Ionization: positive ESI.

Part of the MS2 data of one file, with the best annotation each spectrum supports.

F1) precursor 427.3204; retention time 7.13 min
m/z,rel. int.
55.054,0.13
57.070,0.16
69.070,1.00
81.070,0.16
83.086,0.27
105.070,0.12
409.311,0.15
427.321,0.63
Ion formula C28H43O3+; adduct and structure open. Estimated probability 1.00.
Peak assignments: 55.054 = C4H7+; 57.070 = C4H9+; 69.070 = C5H9+; 81.070 = C6H9+; 83.086 = C6H11+; 105.070 = C8H9+; 409.311 = C28H41O2+; 427.321 = C28H43O3+ precursor

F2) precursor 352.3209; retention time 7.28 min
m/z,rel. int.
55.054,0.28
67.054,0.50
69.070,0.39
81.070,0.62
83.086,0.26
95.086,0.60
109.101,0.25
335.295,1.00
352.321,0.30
Ion formula C22H42NO2+; adduct and structure open. Estimated probability 0.99.
Peak assignments: 55.054 = C4H7+; 67.054 = C5H7+; 69.070 = C5H9+; 81.070 = C6H9+; 83.086 = C6H11+; 95.086 = C7H11+; 109.101 = C8H13+; 335.295 = C22H39O2+; 352.321 = C22H42NO2+ precursor

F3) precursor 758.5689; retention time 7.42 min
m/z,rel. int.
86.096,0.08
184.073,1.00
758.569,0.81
[M+H]+ of PC 34:2, C42H80NO8P. Estimated probability 0.99.
Peak assignments: 86.096 = C5H12N+; 184.073 = C5H15NO4P+; 758.569 = C42H81NO8P+ precursor

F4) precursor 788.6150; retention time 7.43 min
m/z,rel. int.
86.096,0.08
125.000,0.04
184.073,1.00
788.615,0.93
Level 3: PC 36:1 | C44H86NO8P | [M+H]+.
Peak assignments: 86.096 = C5H12N+; 125.000 = C2H6O4P+; 184.073 = C5H15NO4P+; 788.615 = C44H87NO8P+ precursor

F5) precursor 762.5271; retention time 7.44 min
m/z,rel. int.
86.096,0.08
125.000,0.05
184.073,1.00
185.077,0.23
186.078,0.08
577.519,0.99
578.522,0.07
Fragments are those of a phosphatidylserine. Mass fits PS 34:1, C40H76NO10P, as [M+H]+.
Peak assignments: 577.519 = C37H69O4+

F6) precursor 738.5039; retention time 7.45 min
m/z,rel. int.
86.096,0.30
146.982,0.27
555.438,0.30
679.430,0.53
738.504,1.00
Ion formula probably C39H74NNaO8P+.
Peak assignments: 86.096 = C5H12N+; 146.982 = C2H5NaO4P+; 679.430 = C36H65NaO8P+; 738.504 = C39H74NNaO8P+ precursor

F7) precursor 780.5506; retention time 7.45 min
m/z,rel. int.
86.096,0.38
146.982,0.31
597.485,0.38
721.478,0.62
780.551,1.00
[M+Na]+ of PC 34:2, C42H80NO8P. Estimated probability 0.91.
Peak assignments: 86.096 = C5H12N+; 146.982 = C2H5NaO4P+; 721.478 = C39H71NaO8P+; 780.551 = C42H80NNaO8P+ precursor

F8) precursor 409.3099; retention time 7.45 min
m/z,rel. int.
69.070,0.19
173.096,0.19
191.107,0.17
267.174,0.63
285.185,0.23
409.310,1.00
Ion formula C28H41O2+; adduct and structure open. Class: Steroids and steroid derivatives. Estimated probability 1.00.
Peak assignments: 69.070 = C5H9+; 173.096 = C12H13O+; 191.107 = C12H15O2+; 267.174 = C19H23O+; 285.185 = C19H25O2+; 409.310 = C28H41O2+ precursor
